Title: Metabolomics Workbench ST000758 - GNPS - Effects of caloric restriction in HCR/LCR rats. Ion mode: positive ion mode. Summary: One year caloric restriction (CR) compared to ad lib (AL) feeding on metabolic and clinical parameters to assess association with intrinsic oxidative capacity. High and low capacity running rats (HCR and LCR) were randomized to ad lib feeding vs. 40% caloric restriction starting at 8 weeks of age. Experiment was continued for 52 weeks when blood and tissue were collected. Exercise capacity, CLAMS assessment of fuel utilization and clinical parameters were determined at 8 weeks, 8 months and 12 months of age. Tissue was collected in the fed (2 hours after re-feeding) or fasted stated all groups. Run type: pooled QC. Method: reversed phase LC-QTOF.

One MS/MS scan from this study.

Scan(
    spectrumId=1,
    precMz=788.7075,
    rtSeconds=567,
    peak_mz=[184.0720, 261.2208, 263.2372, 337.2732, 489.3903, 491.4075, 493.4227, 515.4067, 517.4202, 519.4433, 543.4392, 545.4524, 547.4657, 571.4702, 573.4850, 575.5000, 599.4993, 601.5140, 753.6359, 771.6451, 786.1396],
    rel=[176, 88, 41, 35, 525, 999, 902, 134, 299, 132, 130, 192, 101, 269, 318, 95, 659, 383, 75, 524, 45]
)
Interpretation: Unknown.
